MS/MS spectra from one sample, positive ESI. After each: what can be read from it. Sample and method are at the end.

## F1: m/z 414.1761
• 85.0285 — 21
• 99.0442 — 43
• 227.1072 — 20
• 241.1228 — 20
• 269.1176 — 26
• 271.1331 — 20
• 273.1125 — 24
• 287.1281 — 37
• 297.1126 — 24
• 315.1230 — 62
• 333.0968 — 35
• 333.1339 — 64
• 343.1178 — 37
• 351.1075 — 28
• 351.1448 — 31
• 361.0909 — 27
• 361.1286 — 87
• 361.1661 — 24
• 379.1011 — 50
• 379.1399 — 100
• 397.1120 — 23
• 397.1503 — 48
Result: Likely formula C19H24O9 ([M+NH4]+, ion C19H28NO9+). Estimated probability 0.98. Observed at 226 s.
Peak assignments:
397.1503: C19H25O9+ (NH3 lost)
379.1399: C19H23O8+ (H2O + NH3 lost)
361.1286: C19H21O7+ (2 H2O + NH3 lost)
351.1448: C18H23O7+ (CH5NO2 lost)
351.1075: C17H19O8+ (C2H9NO lost)
343.1178: C19H19O6+ (H9NO3 lost)
333.1339: C18H21O6+ (CH7NO3 lost)
333.0968: C17H17O7+ (C2H11NO2 lost)
315.1230: C18H19O5+ (CH9NO4 lost)
297.1126: C18H17O4+
287.1281: C17H19O4+
273.1125: C16H17O4+
271.1331: C17H19O3+
269.1176: C17H17O3+
241.1228: C16H17O2+
227.1072: C15H15O2+
99.0442: C5H7O2+
85.0285: C4H5O2+

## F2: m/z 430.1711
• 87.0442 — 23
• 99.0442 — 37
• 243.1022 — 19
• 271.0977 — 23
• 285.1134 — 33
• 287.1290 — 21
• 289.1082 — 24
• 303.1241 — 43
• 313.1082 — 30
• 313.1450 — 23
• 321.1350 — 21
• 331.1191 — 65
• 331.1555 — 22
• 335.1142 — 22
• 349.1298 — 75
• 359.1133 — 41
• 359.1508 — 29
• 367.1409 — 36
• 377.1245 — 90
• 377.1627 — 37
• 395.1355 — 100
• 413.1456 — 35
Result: Likely formula C19H24O10 ([M+NH4]+, ion C19H28NO10+). Estimated probability 0.97. Observed at 226 s.
Peak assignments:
413.1456: C19H25O10+ (NH3 lost)
395.1355: C19H23O9+ (H2O + NH3 lost)
377.1245: C19H21O8+ (2 H2O + NH3 lost)
359.1133: C19H19O7+ (H9NO3 lost)
349.1298: C18H21O7+ (CH7NO3 lost)
335.1142: C17H19O7+ (C2H9NO3 lost)
331.1191: C18H19O6+ (CH9NO4 lost)
313.1082: C18H17O5+
303.1241: C17H19O5+
289.1082: C16H17O5+
287.1290: C17H19O4+
285.1134: C17H17O4+
271.0977: C16H15O4+
99.0442: C5H7O2+
87.0442: C4H7O2+

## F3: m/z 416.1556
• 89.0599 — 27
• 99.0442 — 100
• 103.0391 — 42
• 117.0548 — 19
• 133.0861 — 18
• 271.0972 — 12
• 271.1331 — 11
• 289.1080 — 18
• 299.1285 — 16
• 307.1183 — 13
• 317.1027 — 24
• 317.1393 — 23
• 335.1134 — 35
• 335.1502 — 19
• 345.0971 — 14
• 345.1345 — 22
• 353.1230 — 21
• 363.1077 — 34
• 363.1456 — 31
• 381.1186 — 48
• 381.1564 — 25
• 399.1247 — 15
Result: Likely formula C18H22O10 ([M+NH4]+, ion C18H26NO10+). Estimated probability 0.96. Observed at 225 s.
Peak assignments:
381.1186: C18H21O9+ (H2O + NH3 lost)
363.1077: C18H19O8+ (2 H2O + NH3 lost)
353.1230: C17H21O8+ (CH5NO2 lost)
345.0971: C18H17O7+ (H9NO3 lost)
335.1134: C17H19O7+ (CH7NO3 lost)
317.1027: C17H17O6+ (CH9NO4 lost)
307.1183: C16H19O6+
289.1080: C16H17O5+
271.1331: C17H19O3+
271.0972: C16H15O4+
133.0861: C6H13O3+
117.0548: C5H9O3+
103.0391: C4H7O3+
99.0442: C5H7O2+
89.0599: C4H9O2+

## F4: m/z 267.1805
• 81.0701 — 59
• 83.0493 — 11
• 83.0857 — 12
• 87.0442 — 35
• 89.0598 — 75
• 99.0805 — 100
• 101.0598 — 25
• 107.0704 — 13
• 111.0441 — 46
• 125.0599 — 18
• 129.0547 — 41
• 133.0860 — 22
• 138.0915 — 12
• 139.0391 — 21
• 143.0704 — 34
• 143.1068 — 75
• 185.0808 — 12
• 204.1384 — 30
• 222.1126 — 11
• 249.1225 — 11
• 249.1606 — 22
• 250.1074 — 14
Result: Likely formula C12H26O6 ([M+H]+, ion C12H27O6+). Class: Organooxygen compounds. Estimated probability 0.97. Observed at 227 s.
Peak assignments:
143.1068: C8H15O2+
143.0704: C7H11O3+
133.0860: C6H13O3+
129.0547: C6H9O3+
125.0599: C7H9O2+
111.0441: C6H7O2+
107.0704: C4H11O3+
101.0598: C5H9O2+
99.0805: C6H11O+
89.0598: C4H9O2+
87.0442: C4H7O2+
83.0857: C6H11+
83.0493: C5H7O+
81.0701: C6H9+

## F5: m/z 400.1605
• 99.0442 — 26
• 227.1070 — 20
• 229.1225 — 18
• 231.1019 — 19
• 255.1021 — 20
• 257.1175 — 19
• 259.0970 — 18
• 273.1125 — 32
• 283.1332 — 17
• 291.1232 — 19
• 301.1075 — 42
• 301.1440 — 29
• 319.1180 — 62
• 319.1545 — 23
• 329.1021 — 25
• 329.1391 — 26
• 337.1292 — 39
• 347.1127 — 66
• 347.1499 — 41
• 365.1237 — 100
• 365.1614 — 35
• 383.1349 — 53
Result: The ion is C18H26NO9+. Estimated probability 1.00. Observed at 227 s.
Peak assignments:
383.1349: C18H23O9+ (NH3 lost)
365.1237: C18H21O8+ (H2O + NH3 lost)
347.1127: C18H19O7+ (2 H2O + NH3 lost)
337.1292: C17H21O7+ (CH5NO2 lost)
329.1021: C18H17O6+ (H9NO3 lost)
319.1180: C17H19O6+ (CH7NO3 lost)
301.1075: C17H17O5+ (CH9NO4 lost)
291.1232: C16H19O5+
273.1125: C16H17O4+
259.0970: C15H15O4+
257.1175: C16H17O3+
255.1021: C16H15O3+
231.1019: C14H15O3+
229.1225: C15H17O2+
227.1070: C15H15O2+
99.0442: C5H7O2+

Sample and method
Source given for the study: environmental samples
Acquired on: Q Exactive
Study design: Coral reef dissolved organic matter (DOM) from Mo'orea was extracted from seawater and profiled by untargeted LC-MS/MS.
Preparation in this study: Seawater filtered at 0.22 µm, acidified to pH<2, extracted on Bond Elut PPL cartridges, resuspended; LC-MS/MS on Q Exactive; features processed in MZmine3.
Setting: coral reef, Mo'orea
Material: seawater DOM (PPL extract)
Method: Q Exactive LC-MS/MS, PPL extract
Study: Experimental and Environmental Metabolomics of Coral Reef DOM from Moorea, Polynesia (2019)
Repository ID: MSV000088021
